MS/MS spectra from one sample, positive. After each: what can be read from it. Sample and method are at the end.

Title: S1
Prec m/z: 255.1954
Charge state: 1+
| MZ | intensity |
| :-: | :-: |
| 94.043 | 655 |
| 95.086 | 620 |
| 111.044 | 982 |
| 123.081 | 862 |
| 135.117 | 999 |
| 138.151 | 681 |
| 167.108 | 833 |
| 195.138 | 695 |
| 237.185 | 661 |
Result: Composition C15H27O3+; not identified further. Eluted at 2.0 min. Collision energy 30.
Fragment ions: 95.086 = C7H11+; 111.044 = C6H7O2+; 123.081 = C8H11O+; 135.117 = C10H15+; 195.138 = C12H19O2+; 237.185 = C15H25O2+

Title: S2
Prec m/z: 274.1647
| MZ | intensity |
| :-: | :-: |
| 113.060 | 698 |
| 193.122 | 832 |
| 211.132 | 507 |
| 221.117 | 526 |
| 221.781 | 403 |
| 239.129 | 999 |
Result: No annotation. Eluted at 2.2 min. Collision energy 30.

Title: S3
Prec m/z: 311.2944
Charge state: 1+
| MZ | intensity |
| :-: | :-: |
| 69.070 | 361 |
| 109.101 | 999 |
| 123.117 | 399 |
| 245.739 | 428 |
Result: Composition C20H39O2+; not identified further. Eluted at 2.1 min. Collision energy 30.
Fragment ions: 69.070 = C5H9+; 109.101 = C8H13+; 123.117 = C9H15+

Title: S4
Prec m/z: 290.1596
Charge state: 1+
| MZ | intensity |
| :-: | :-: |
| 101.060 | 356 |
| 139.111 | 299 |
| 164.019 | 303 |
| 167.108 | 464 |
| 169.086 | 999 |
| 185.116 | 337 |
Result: Composition C13H24NO6+; not identified further. Eluted at 2.2 min. Collision energy 30.
Fragment ions: 101.060 = C5H9O2+; 139.111 = C9H15O+; 164.019 = C4H6NO6+; 169.086 = C9H13O3+; 185.116 = C10H17O3+

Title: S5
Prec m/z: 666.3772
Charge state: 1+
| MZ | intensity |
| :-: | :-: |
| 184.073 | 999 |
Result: No confident match or formula. Eluted at 2.0 min. Collision energy 30.

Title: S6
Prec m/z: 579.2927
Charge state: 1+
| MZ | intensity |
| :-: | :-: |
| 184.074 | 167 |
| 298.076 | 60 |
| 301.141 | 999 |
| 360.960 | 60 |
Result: Composition C32H44NaO8+; not identified further. Eluted at 2.0 min. Collision energy 30.
Fragment ions: 184.074 = C9H12O4+•; 301.141 = C16H22NaO4+

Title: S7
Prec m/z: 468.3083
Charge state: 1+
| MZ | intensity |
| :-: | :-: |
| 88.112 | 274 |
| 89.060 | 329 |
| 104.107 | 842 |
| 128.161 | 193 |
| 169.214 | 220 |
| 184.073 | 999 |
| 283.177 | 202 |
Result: Composition C22H47NO7P+; not identified further. Likely class: Glycerophospholipids. Eluted at 2.1 min. Collision energy 30.
Fragment ions: 88.112 = C5H14N+; 89.060 = C4H9O2+; 104.107 = C5H14NO+; 184.073 = C5H15NO4P+

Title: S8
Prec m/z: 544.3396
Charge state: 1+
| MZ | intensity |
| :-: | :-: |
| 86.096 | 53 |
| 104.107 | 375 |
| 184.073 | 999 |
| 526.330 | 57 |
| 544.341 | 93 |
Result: Fragments are those of a lysophosphatidylcholine. Mass fits LPC 20:4, C28H50NO7P, as [M+H]+. Eluted at 2.1 min. Collision energy 30.
Fragment ions: 86.096 = C5H12N+; 104.107 = C5H14NO+; 184.073 = C5H15NO4P+; 544.341 = precursor

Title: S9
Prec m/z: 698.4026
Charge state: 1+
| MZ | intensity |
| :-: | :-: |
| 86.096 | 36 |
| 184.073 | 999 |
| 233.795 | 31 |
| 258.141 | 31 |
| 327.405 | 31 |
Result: Not annotated. Eluted at 2.1 min. Collision energy 30.

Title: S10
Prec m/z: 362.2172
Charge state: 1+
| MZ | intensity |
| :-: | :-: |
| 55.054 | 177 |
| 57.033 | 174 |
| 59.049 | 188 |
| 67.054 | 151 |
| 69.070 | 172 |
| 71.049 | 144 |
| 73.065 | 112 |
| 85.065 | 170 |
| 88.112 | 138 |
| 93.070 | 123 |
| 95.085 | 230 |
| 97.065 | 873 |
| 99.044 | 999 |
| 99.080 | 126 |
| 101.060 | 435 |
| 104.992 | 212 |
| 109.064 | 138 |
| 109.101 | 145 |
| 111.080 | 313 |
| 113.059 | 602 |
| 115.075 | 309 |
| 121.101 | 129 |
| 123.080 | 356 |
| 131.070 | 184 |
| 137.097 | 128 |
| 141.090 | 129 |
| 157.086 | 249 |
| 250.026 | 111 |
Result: Composition C17H32NO7+; not identified further. Eluted at 2.1 min. Collision energy 30.
Fragment ions: 55.054 = C4H7+; 57.033 = C3H5O+; 59.049 = C3H7O+; 67.054 = C5H7+; 69.070 = C5H9+; 71.049 = C4H7O+; 73.065 = C4H9O+; 85.065 = C5H9O+; 93.070 = C7H9+; 95.085 = C7H11+; 97.065 = C6H9O+; 99.044 = C5H7O2+; 99.080 = C6H11O+; 101.060 = C5H9O2+; 109.064 = C7H9O+; 109.101 = C8H13+; 111.080 = C7H11O+; 113.059 = C6H9O2+; 115.075 = C6H11O2+; 121.101 = C9H13+; 123.080 = C8H11O+; 131.070 = C6H11O3+; 137.097 = C9H13O+; 141.090 = C8H13O2+; 157.086 = C8H13O3+

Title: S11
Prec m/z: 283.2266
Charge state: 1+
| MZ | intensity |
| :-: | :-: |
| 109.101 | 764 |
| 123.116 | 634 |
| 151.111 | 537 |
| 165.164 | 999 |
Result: Composition C17H31O3+; not identified further. Eluted at 2.2 min. Collision energy 30.
Possible structures for C17H30O3 [M+H]+ (probability): [(4E)-5,9-dimethyldeca-4,8-dienyl] 2-methylpropyl carbonate, CC(C)=CCCC(C)=CCCCOC(=O)OCC(C)C: 18%; CC=CCCC(C)=CCCC(C)OC(=O)OCC(C)C: 5%; other: 77%
Fragment ions: 109.101 = C8H13+; 123.116 = C9H15+; 151.111 = C10H15O+; 165.164 = C12H21+

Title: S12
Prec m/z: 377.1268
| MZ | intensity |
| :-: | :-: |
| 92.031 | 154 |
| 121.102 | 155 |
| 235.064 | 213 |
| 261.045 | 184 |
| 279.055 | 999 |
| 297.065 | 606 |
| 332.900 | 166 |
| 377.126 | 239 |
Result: No confident match or formula. Eluted at 2.2 min. Collision energy 30.

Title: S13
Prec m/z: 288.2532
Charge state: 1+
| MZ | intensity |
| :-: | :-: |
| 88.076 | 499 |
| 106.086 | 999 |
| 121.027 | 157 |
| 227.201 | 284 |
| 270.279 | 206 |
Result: Lauryl diethanolamide, CCCCCCCCCCCC(=O)N(CCO)CCO or a close isomer (C16H33NO3, [M+H]+). Likely class: Fatty Acyls. Eluted at 2.1 min. Collision energy 30.
Possible structures for C16H33NO3 [M+H]+ (probability): Lauryl diethanolamide, CCCCCCCCCCCC(=O)N(CCO)CCO: 16%; other: 84%
Fragment ions: 88.076 = C4H10NO+; 106.086 = C4H12NO2+

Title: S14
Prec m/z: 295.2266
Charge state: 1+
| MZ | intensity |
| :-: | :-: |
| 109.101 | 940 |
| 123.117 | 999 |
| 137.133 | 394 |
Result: Composition C18H31O3+; not identified further. Eluted at 2.2 min. Collision energy 30.
Fragment ions: 109.101 = C8H13+; 123.117 = C9H15+; 137.133 = C10H17+

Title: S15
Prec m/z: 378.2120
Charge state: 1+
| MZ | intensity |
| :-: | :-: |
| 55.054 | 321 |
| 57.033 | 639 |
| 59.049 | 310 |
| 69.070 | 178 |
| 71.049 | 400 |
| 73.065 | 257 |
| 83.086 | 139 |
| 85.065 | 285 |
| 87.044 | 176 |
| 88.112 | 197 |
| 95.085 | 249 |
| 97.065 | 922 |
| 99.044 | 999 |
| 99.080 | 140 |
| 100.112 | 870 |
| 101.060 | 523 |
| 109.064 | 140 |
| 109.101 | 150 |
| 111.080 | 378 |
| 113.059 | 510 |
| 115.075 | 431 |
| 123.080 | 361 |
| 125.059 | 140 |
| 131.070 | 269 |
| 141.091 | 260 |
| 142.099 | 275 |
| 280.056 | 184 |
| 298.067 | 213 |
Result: Composition C17H32NO8+; not identified further. Eluted at 2.1 min. Collision energy 30.
Fragment ions: 55.054 = C4H7+; 57.033 = C3H5O+; 59.049 = C3H7O+; 69.070 = C5H9+; 71.049 = C4H7O+; 73.065 = C4H9O+; 83.086 = C6H11+; 85.065 = C5H9O+; 87.044 = C4H7O2+; 95.085 = C7H11+; 97.065 = C6H9O+; 99.044 = C5H7O2+; 99.080 = C6H11O+; 101.060 = C5H9O2+; 109.064 = C7H9O+; 109.101 = C8H13+; 111.080 = C7H11O+; 113.059 = C6H9O2+; 115.075 = C6H11O2+; 123.080 = C8H11O+; 125.059 = C7H9O2+; 131.070 = C6H11O3+; 141.091 = C8H13O2+

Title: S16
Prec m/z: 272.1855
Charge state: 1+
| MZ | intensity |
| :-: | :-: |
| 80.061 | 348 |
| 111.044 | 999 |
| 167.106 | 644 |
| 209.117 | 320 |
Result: Composition C14H26NO4+; not identified further. Eluted at 2.2 min. Collision energy 30.
Fragment ions: 111.044 = C6H7O2+; 167.106 = C10H15O2+; 209.117 = C12H17O3+

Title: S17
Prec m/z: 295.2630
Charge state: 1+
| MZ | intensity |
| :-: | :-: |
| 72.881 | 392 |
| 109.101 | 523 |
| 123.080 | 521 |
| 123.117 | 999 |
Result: Composition C19H35O2+; not identified further. Eluted at 2.1 min. Collision energy 30.
Possible structures for C19H34O2 [M+H]+ (probability): methyl (2E,4E,6S)-4,6-dimethylhexadeca-2,4-dienoate, CCCCCCCCCCC(C)C=C(C)C=CC(=O)OC: 17%; CCCC(C)CC(C)CC(C)C1C(C)=C(C)C(=O)C1(C)O: 5%; other: 78%
Fragment ions: 109.101 = C8H13+; 123.080 = C8H11O+; 123.117 = C9H15+

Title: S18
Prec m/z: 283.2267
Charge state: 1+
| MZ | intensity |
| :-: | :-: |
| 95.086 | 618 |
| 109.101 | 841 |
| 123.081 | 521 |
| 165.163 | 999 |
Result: Composition C17H31O3+; not identified further. Eluted at 2.1 min. Collision energy 30.
Fragment ions: 95.086 = C7H11+; 109.101 = C8H13+; 123.081 = C8H11O+; 165.163 = C12H21+

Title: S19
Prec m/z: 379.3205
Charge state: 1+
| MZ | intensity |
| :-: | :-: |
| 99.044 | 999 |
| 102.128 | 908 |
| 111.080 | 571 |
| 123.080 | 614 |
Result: Composition C24H43O3+; not identified further. Eluted at 2.2 min. Collision energy 30.
Possible structures for C24H42O3 [M+H]+ (probability): 4-hydroxy-6-nonadecylpyran-2-one, CCCCCCCCCCCCCCCCCCCc1cc(O)cc(=O)o1: 9%; CCCCCc1oc(CCCCCCCCCCCCC(=O)O)c(C)c1C: 6%; other: 85%
Fragment ions: 99.044 = C5H7O2+; 111.080 = C7H11O+; 123.080 = C8H11O+

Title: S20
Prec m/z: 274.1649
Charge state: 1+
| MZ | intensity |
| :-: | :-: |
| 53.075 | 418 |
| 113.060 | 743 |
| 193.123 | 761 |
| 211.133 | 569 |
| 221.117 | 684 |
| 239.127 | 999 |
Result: Ion C13H24NO5+, likely [M+NH4]+ of C13H20O5; structure open. Eluted at 2.1 min. Collision energy 30.
Fragment ions: 113.060 = C6H9O2+; 193.123 = C12H17O2+; 211.133 = C12H19O3+; 221.117 = C13H17O3+; 239.127 = C13H19O4+

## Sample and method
Organism or sample type: Caenorhabditis elegans
MS platform: Thermo Orbitrap ID-X Tribrid
Genotype: osm-8(dr170) mutant
Time: day 1 adult
Material: whole worms (day 1 adults)
Medium: NGM plates with OP50, 51 mM NaCl
Method: positive mode lipidomics, C18
Run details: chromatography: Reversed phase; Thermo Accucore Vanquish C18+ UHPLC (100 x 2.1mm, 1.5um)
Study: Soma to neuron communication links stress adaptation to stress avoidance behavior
